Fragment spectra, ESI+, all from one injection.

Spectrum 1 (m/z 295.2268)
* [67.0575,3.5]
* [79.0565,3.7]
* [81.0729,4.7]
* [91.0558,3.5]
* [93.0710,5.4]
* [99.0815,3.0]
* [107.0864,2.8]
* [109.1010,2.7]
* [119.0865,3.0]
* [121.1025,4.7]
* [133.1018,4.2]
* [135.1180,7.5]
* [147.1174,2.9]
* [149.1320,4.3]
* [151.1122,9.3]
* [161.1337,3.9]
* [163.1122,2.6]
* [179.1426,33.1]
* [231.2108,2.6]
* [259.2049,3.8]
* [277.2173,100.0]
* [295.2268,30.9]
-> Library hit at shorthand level: FA 18:3;O | C18H30O3 | [M+H]+. Class: fatty acid. tR 9.5 min.
Peaks: 295.2268 C18H31O3+ precursor; 277.2173 C18H29O2+ (loss of H2O); 259.2049 C18H27O+ (loss of 2 H2O); 231.2108 C17H27+ (loss of CH2O2 + H2O); 179.1426 C12H19O+; 163.1122 C11H15O+; 161.1337 C12H17+; 151.1122 C10H15O+; 149.1320 C11H17+; 147.1174 C11H15+; 135.1180 C10H15+; 133.1018 C10H13+; 121.1025 C9H13+; 119.0865 C9H11+; 109.1010 C8H13+; 107.0864 C8H11+; 99.0815 C6H11O+; 93.0710 C7H9+

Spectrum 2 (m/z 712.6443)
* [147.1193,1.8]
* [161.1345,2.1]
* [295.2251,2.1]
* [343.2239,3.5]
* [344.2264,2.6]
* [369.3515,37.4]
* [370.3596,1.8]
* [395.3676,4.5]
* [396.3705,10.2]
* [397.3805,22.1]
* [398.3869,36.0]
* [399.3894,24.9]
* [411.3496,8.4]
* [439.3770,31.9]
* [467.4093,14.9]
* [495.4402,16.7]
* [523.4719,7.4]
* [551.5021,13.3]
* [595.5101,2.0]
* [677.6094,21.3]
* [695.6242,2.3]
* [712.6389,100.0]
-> Level 3: TG 40:0 | C43H82O6 | [M+NH4]+. tR 9.5 min.
Peaks: 712.6389 C43H86NO6+ precursor; 695.6242 C43H83O6+ (loss of NH3); 677.6094 C43H81O5+ (loss of H2O + NH3); 551.5021 C35H67O4+; 523.4719 C33H63O4+; 495.4402 C31H59O4+; 467.4093 C29H55O4+; 439.3770 C27H51O4+; 411.3496 C25H47O4+; 369.3515 C27H45+

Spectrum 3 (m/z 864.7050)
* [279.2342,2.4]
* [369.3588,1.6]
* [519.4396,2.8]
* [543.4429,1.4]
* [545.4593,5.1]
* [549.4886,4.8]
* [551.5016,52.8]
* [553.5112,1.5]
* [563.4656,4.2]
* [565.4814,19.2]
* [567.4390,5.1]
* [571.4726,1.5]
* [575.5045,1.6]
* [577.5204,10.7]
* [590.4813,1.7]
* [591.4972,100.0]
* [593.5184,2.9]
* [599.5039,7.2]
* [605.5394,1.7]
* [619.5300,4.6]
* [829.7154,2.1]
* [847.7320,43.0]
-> Ion formula probably C55H94NO6+. tR 9.5 min.
Peaks: 619.5300 C39H71O5+; 599.5039 C39H67O4+; 591.4972 C37H67O5+; 577.5204 C37H69O4+; 567.4390 C37H59O4+; 565.4814 C35H65O5+; 563.4656 C35H63O5+; 549.4886 C35H65O4+; 545.4593 C35H61O4+

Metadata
Organism or sample type: Rattus norvegicus
Study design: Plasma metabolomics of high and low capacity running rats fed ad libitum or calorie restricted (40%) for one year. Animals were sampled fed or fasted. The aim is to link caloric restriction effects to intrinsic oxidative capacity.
This injection: method: reversed phase LC-QTOF; material: plasma; feeding state: Fed; time: 52 weeks of diet; genotype: low capacity runner; treatment: caloric restriction 40%
Dataset: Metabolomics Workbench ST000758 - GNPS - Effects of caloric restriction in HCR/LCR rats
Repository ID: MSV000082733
